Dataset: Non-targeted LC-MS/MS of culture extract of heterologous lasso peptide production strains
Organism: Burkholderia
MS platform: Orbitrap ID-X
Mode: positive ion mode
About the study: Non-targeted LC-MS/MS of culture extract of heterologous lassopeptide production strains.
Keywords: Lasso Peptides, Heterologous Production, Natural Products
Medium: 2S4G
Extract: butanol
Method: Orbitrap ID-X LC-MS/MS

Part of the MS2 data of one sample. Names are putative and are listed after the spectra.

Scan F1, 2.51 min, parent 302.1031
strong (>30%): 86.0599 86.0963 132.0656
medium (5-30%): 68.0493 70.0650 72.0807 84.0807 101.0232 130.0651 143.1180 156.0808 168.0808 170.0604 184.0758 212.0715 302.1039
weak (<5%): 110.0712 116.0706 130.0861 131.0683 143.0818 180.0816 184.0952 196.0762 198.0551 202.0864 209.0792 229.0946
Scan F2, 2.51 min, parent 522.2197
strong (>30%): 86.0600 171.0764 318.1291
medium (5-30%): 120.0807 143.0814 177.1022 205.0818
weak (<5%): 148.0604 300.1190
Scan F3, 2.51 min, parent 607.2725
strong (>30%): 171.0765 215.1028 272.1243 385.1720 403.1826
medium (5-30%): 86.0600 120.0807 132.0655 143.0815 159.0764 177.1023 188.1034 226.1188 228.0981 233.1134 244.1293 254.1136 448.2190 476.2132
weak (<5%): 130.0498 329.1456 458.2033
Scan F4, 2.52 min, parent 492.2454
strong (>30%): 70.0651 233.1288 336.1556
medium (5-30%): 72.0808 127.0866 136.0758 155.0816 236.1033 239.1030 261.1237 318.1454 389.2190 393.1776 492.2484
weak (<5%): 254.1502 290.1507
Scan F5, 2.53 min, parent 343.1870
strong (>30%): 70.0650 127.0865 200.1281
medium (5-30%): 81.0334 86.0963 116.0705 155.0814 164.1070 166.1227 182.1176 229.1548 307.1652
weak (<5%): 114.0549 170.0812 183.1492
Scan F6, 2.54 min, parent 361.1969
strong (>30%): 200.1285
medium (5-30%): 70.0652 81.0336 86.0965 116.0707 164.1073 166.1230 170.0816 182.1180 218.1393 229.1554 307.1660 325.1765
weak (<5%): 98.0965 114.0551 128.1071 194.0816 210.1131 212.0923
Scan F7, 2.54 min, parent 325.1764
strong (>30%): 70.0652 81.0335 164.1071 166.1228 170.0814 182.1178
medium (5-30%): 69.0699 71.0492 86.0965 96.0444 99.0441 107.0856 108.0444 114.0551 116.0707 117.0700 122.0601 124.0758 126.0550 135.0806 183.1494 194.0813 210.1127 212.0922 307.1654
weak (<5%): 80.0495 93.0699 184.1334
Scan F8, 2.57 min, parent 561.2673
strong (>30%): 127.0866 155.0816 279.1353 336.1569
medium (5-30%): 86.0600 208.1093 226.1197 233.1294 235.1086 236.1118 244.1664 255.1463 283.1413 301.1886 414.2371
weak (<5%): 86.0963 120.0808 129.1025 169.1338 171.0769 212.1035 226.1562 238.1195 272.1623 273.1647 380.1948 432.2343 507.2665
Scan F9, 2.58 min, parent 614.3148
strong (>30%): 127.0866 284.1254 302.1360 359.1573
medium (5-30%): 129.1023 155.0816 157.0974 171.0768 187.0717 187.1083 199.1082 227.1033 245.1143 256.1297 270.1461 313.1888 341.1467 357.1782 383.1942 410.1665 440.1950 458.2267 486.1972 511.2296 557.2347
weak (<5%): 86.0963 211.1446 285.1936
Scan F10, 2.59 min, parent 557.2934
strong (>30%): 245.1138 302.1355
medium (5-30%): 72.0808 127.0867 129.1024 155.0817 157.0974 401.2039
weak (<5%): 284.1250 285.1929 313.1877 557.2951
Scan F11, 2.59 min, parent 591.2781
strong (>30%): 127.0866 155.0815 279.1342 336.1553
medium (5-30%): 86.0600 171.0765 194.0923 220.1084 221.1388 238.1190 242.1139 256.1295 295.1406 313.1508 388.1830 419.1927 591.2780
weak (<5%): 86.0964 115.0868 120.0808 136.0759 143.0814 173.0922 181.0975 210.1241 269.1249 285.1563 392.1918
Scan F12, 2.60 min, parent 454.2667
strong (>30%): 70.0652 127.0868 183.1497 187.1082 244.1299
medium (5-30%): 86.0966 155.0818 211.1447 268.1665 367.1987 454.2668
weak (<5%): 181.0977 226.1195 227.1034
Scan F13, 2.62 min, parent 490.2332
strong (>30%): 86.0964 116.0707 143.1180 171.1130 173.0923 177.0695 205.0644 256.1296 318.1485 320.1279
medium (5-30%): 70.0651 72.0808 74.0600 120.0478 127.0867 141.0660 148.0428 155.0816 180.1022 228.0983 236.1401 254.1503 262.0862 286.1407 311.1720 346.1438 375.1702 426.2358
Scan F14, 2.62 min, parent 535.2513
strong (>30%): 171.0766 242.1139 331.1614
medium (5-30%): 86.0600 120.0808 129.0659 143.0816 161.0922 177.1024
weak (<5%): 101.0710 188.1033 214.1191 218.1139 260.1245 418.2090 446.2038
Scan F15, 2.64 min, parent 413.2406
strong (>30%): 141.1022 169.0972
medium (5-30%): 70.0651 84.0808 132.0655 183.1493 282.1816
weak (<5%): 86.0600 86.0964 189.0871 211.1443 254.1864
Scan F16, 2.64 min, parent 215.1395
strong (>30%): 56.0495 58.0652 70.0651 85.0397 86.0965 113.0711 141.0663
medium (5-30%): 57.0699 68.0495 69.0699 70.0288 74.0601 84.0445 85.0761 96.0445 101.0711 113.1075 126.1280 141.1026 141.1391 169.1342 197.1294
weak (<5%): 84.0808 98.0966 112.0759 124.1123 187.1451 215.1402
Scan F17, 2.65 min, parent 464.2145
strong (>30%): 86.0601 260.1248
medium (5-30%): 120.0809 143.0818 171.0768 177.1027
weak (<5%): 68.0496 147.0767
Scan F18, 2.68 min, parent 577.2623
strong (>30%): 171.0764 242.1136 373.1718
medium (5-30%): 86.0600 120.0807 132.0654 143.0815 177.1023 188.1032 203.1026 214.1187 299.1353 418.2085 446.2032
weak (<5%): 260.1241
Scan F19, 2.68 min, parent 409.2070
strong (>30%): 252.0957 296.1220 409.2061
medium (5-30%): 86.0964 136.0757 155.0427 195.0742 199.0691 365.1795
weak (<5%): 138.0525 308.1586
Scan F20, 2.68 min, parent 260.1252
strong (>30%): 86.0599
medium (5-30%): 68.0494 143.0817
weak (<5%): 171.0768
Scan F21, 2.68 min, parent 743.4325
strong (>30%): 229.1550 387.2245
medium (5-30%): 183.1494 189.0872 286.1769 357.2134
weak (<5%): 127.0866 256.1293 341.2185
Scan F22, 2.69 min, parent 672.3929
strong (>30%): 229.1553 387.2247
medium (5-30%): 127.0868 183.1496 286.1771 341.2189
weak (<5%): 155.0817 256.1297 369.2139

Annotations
F1 (302.1031): The ion is C16H16NO5+. Another ion of the same compound would help confirm this.
Peak formulas, by exact mass: 302.1039: precursor; 212.0715: C13H10NO2+; 202.0864: C12H12NO2+; 184.0758: C12H10NO+; 170.0604: C11H8NO+; 168.0808: C12H10N+; 156.0808: C11H10N+; 132.0656: C5H10NO3+; 130.0651: C9H8N+; 116.0706: C5H10NO2+; 101.0232: C4H5O3+; 86.0599: C4H8NO+; 84.0807: C5H10N+; 72.0807: C4H10N+; 70.0650: C4H8N+; 68.0493: C4H6N+
F2 (522.2197): Likely formula C23H31N5O9 ([M+H]+, ion C23H32N5O9+). Likely class: Carboxylic acids and derivatives.
Peak formulas, by exact mass: 318.1291: C12H20N3O7+; 205.0818: C7H13N2O5+; 177.1022: C10H13N2O+; 171.0764: C7H11N2O3+; 148.0604: C5H10NO4+; 143.0814: C6H11N2O2+; 120.0807: C8H10N+; 86.0600: C4H8NO+
Chance of each structure for C23H31N5O9 [M+H]+: NCC(=O)NC(Cc1ccccc1)C(=O)N1CC(O)CC1C(=O)NCC(=O)NC(CCC(=O)O)C(=O)O (in silico): 0.20; none of these: 0.80
F3 (607.2725): Likely formula C27H38N6O10 ([M+H]+, ion C27H39N6O10+). Likely class: Carboxylic acids and derivatives.
Peak formulas, by exact mass: 476.2132: C22H30N5O7+; 403.1826: C16H27N4O8+; 385.1720: C16H25N4O7+; 272.1243: C11H18N3O5+; 254.1136: C11H16N3O4+; 244.1293: C10H18N3O4+; 233.1134: C9H17N2O5+; 228.0981: C9H14N3O4+; 226.1188: C10H16N3O3+; 215.1028: C9H15N2O4+; 188.1034: C7H14N3O3+; 177.1023: C10H13N2O+; 171.0765: C7H11N2O3+; 159.0764: C6H11N2O3+; 143.0815: C6H11N2O2+; 132.0655: C5H10NO3+; 130.0498: C5H8NO3+; 120.0807: C8H10N+; 86.0600: C4H8NO+
Chance of each structure for C27H38N6O10 [M+H]+: CC(O)C(NC(=O)CNC(=O)C1CC(O)CN1C(=O)C(Cc1ccccc1)NC(=O)CN)C(=O)N1CC(O)CC1C(=O)O (in silico): 0.18; none of these: 0.82
F4 (492.2454): Likely formula C23H33N5O7 ([M+H]+, ion C23H34N5O7+). Likely class: Polypeptides. Confidence 1.00.
Peak formulas, by exact mass: 492.2484: precursor; 393.1776: C18H25N4O6+; 389.2190: C20H29N4O4+; 336.1556: C16H22N3O5+; 318.1454: C16H20N3O4+; 290.1507: C15H20N3O3+; 261.1237: C14H17N2O3+; 254.1502: C12H20N3O3+; 239.1030: C11H15N2O4+; 236.1033: C11H14N3O3+; 233.1288: C13H17N2O2+; 155.0816: C7H11N2O2+; 136.0758: C8H10NO+; 127.0866: C6H11N2O+; 72.0808: C4H10N+; 70.0651: C4H8N+
Chance of each structure for C23H33N5O7 [M+H]+: CC(C)C(N)C(=O)NCC(=O)N1CCCC1C(=O)NC(Cc1ccc(O)cc1)C(=O)NCC(=O)O (in silico): 0.18; none of these: 0.82
F5 (343.1870): Likely formula C16H26N2O6 ([M+H]+, ion C16H27N2O6+). Likely class: Carboxylic acids and derivatives.
Peak formulas, by exact mass: 307.1652: C16H23N2O4+; 229.1548: C11H21N2O3+; 200.1281: C10H18NO3+; 183.1492: C10H19N2O+; 182.1176: C10H16NO2+; 170.0812: C8H12NO3+; 166.1227: C10H16NO+; 164.1070: C10H14NO+; 155.0814: C7H11N2O2+; 127.0865: C6H11N2O+; 116.0705: C5H10NO2+; 86.0963: C5H12N+; 81.0334: C5H5O+; 70.0650: C4H8N+
F6 (361.1969): Likely formula C16H28N2O7 ([M+H]+, ion C16H29N2O7+). Likely class: Carboxylic acids and derivatives. Confidence 0.78.
Peak formulas, by exact mass: 325.1765: C16H25N2O5+; 307.1660: C16H23N2O4+; 229.1554: C11H21N2O3+; 218.1393: C10H20NO4+; 212.0923: C10H14NO4+; 210.1131: C11H16NO3+; 200.1285: C10H18NO3+; 194.0816: C10H12NO3+; 182.1180: C10H16NO2+; 170.0816: C8H12NO3+; 166.1230: C10H16NO+; 164.1073: C10H14NO+; 116.0707: C5H10NO2+; 86.0965: C5H12N+; 81.0336: C5H5O+; 70.0652: C4H8N+
F7 (325.1764): Likely formula C16H24N2O5 ([M+H]+, ion C16H25N2O5+). Confidence 0.84.
Peak formulas, by exact mass: 307.1654: C16H23N2O4+; 212.0922: C10H14NO4+; 210.1127: C11H16NO3+; 194.0813: C10H12NO3+; 184.1334: C10H18NO2+; 183.1494: C10H19N2O+; 182.1178: C10H16NO2+; 170.0814: C8H12NO3+; 166.1228: C10H16NO+; 164.1071: C10H14NO+; 135.0806: C9H11O+; 126.0550: C6H8NO2+; 124.0758: C7H10NO+; 122.0601: C7H8NO+; 117.0700: C9H9+; 116.0707: C5H10NO2+; 114.0551: C5H8NO2+; 108.0444: C6H6NO+; 107.0856: C8H11+; 99.0441: C5H7O2+; 96.0444: C5H6NO+; 93.0699: C7H9+; 86.0965: C5H12N+; 81.0335: C5H5O+; 80.0495: C5H6N+; 71.0492: C4H7O+; 70.0652: C4H8N+; 69.0699: C5H9+
F8 (561.2673): Likely formula C26H36N6O8 ([M+H]+, ion C26H37N6O8+). Likely class: Polypeptides. Confidence 0.99.
Peak formulas, by exact mass: 279.1353: C15H15N6+; 244.1664: C11H22N3O3+; 235.1086: C12H15N2O3+; 233.1294: C13H17N2O2+; 226.1197: C10H16N3O3+; 212.1035: C9H14N3O3+; 208.1093: C12H16O3+•; 155.0816: C7H11N2O2+; 127.0866: C6H11N2O+; 86.0600: C4H8NO+
Chance of each structure for C26H36N6O8 [M+H]+: CC(NC(=O)C1CCCN1C(=O)CN)C(=O)NCC(=O)N1CCCC1C(=O)NC(Cc1ccc(O)cc1)C(=O)O (in silico): 0.12; none of these: 0.88
F9 (614.3148): Likely formula C26H43N7O10 ([M+H]+, ion C26H44N7O10+). Likely class: Polypeptides. Confidence 0.92.
Peak formulas, by exact mass: 486.1972: C23H28N5O7+; 458.2267: C21H34N2O9+•; 410.1665: C17H24N5O7+; 359.1573: C14H23N4O7+; 341.1467: C14H21N4O6+; 270.1461: C13H16N7+; 211.1446: C11H19N2O2+; 199.1082: C9H15N2O3+; 187.1083: C8H15N2O3+; 187.0717: C7H11N2O4+; 171.0768: C7H11N2O3+; 157.0974: C7H13N2O2+; 155.0816: C7H11N2O2+; 129.1023: C6H13N2O+; 127.0866: C6H11N2O+; 86.0963: C5H12N+
F10 (557.2934): Likely formula C24H40N6O9 ([M+H]+, ion C24H41N6O9+). Likely class: Polypeptides.
Peak formulas, by exact mass: 557.2951: precursor; 401.2039: C17H29N4O7+; 313.1877: C14H25N4O4+; 302.1355: C12H20N3O6+; 284.1250: C12H18N3O5+; 157.0974: C7H13N2O2+; 155.0817: C7H11N2O2+; 129.1024: C6H13N2O+; 127.0867: C6H11N2O+; 72.0808: C4H10N+
Chance of each structure for C24H40N6O9 [M+H]+: CC(C)C(NC(=O)CN)C(=O)NC(C(=O)NCC(=O)N1CCCC1C(=O)NC(CCC(=O)O)C(=O)O)C(C)C (in silico): 0.13; CC(C)C(N)C(=O)NCC(=O)NC(C(=O)NCC(=O)N1CCCC1C(=O)NC(CCC(=O)O)C(=O)O)C(C)C (in silico): 0.04; none of these: 0.83
F11 (591.2781): Likely formula C27H38N6O9 ([M+H]+, ion C27H39N6O9+). Likely class: Polypeptides. Confidence 0.99.
Peak formulas, by exact mass: 591.2780: precursor; 419.1927: C20H27N4O6+; 388.1830: C15H26N5O7+; 336.1553: C16H22N3O5+; 313.1508: C13H21N4O5+; 295.1406: C13H19N4O4+; 285.1563: C12H21N4O4+; 279.1342: C14H19N2O4+; 269.1249: C11H17N4O4+; 256.1295: C11H18N3O4+; 242.1139: C10H16N3O4+; 238.1190: C11H16N3O3+; 221.1388: C10H21O5+; 220.1084: C11H14N3O2+; 210.1241: C10H16N3O2+; 194.0923: C9H12N3O2+; 171.0765: C7H11N2O3+; 155.0815: C7H11N2O2+; 127.0866: C6H11N2O+; 120.0808: C8H10N+; 86.0600: C4H8NO+
F12 (454.2667): Likely formula C21H35N5O6 ([M+H]+, ion C21H36N5O6+). Likely class: Polypeptides.
Peak formulas, by exact mass: 454.2668: precursor; 367.1987: C17H27N4O5+; 268.1665: C13H22N3O3+; 244.1299: C10H18N3O4+; 211.1447: C11H19N2O2+; 187.1082: C8H15N2O3+; 183.1497: C10H19N2O+; 155.0818: C7H11N2O2+; 127.0868: C6H11N2O+; 86.0966: C5H12N+; 70.0652: C4H8N+
F13 (490.2332): Likely formula C20H35N5O7S ([M+H]+, ion C20H36N5O7S+). Likely class: Polypeptides.
Peak formulas, by exact mass: 426.2358: C19H32N5O6+; 375.1702: C15H27N4O5S+; 346.1438: C14H24N3O5S+; 320.1279: C12H22N3O5S+; 318.1485: C13H24N3O4S+; 311.1720: C14H23N4O4+; 286.1407: C12H20N3O5+; 256.1296: C11H18N3O4+; 254.1503: C12H20N3O3+; 236.1401: C12H18N3O2+; 228.0983: C9H14N3O4+; 180.1022: C10H14NO2+; 173.0923: C7H13N2O3+; 171.1130: C8H15N2O2+; 155.0816: C7H11N2O2+; 148.0428: C5H10NO2S+; 143.1180: C7H15N2O+; 141.0660: C6H9N2O2+; 127.0867: C6H11N2O+; 120.0478: C4H10NOS+; 116.0707: C5H10NO2+; 86.0964: C5H12N+; 74.0600: C3H8NO+; 72.0808: C4H10N+; 70.0651: C4H8N+
F14 (535.2513): Likely formula C24H34N6O8 ([M+H]+, ion C24H35N6O8+). Likely class: Carboxylic acids and derivatives.
Peak formulas, by exact mass: 331.1614: C13H23N4O6+; 242.1139: C10H16N3O4+; 218.1139: C8H16N3O4+; 177.1024: C10H13N2O+; 171.0766: C7H11N2O3+; 161.0922: C6H13N2O3+; 143.0816: C6H11N2O2+; 129.0659: C5H9N2O2+; 120.0808: C8H10N+; 101.0710: C4H9N2O+; 86.0600: C4H8NO+
Chance of each structure for C24H34N6O8 [M+H]+: CC(NC(=O)C(C)NC(=O)CNC(=O)C1CC(O)CN1C(=O)C(Cc1ccccc1)NC(=O)CN)C(=O)O (in silico): 0.19; none of these: 0.81
F15 (413.2406): Likely formula C19H32N4O6 ([M+H]+, ion C19H33N4O6+).
Peak formulas, by exact mass: 282.1816: C14H24N3O3+; 254.1864: C13H24N3O2+; 189.0871: C7H13N2O4+; 183.1493: C10H19N2O+; 169.0972: C8H13N2O2+; 141.1022: C7H13N2O+; 132.0655: C5H10NO3+; 84.0808: C5H10N+; 70.0651: C4H8N+
F16 (215.1395): The ion is C10H19N2O3+. Confidence 1.00.
Peak formulas, by exact mass: 215.1402: precursor; 197.1294: C10H17N2O2+; 169.1342: C9H17N2O+; 141.1391: C8H17N2+; 141.1026: C7H13N2O+; 141.0663: C6H9N2O2+; 126.1280: C8H16N+; 113.1075: C6H13N2+; 113.0711: C5H9N2O+; 101.0711: C4H9N2O+; 96.0445: C5H6NO+; 86.0965: C5H12N+; 85.0761: C4H9N2+; 85.0397: C3H5N2O+; 84.0808: C5H10N+; 84.0445: C4H6NO+; 74.0601: C3H8NO+; 70.0651: C4H8N+; 70.0288: C3H4NO+; 69.0699: C5H9+; 68.0495: C4H6N+; 58.0652: C3H8N+; 57.0699: C4H9+; 56.0495: C3H6N+
F17 (464.2145): Likely formula C21H29N5O7 ([M+H]+, ion C21H30N5O7+). Likely class: Carboxylic acids and derivatives.
Peak formulas, by exact mass: 260.1248: C10H18N3O5+; 177.1027: C10H13N2O+; 171.0768: C7H11N2O3+; 147.0767: C5H11N2O3+; 143.0818: C6H11N2O2+; 120.0809: C8H10N+; 86.0601: C4H8NO+; 68.0496: C4H6N+
Chance of each structure for C21H29N5O7 [M+H]+: CC(NC(=O)CNC(=O)C1CC(O)CN1C(=O)C(Cc1ccccc1)NC(=O)CN)C(=O)O (in silico): 0.22; none of these: 0.78
F18 (577.2623): Likely formula C26H36N6O9 ([M+H]+, ion C26H37N6O9+).
Peak formulas, by exact mass: 446.2032: C21H28N5O6+; 373.1718: C15H25N4O7+; 299.1353: C12H19N4O5+; 242.1136: C10H16N3O4+; 214.1187: C9H16N3O3+; 203.1026: C8H15N2O4+; 188.1032: C7H14N3O3+; 177.1023: C10H13N2O+; 171.0764: C7H11N2O3+; 143.0815: C6H11N2O2+; 132.0654: C5H10NO3+; 120.0807: C8H10N+; 86.0600: C4H8NO+
F19 (409.2070): Likely formula C17H30N4O6 ([M+Na]+, ion C17H30N4NaO6+). Likely class: Polypeptides. Another ion of the same compound would help confirm this. Confidence 0.92.
Peak formulas, by exact mass: 409.2061: precursor; 365.1795: C15H26N4NaO5+; 296.1220: C11H19N3NaO5+; 252.0957: C9H15N3NaO4+; 199.0691: C6H12N2NaO4+; 195.0742: C7H12N2NaO3+; 155.0427: C4H8N2NaO3+; 136.0757: C8H10NO+; 86.0964: C5H12N+
F20 (260.1252): Likely formula C10H17N3O5 ([M+H]+, ion C10H18N3O5+). Likely class: Carboxylic acids and derivatives. Confidence 1.00.
Peak formulas, by exact mass: 171.0768: C7H11N2O3+; 143.0817: C6H11N2O2+; 86.0599: C4H8NO+; 68.0494: C4H6N+
Chance of each structure for C10H17N3O5 [M+H]+: CC(NC(=O)CNC(=O)C1CC(O)CN1)C(=O)O (in silico): 0.22; none of these: 0.78
F21 (743.4325): Not annotated.
F22 (672.3929): Not annotated.
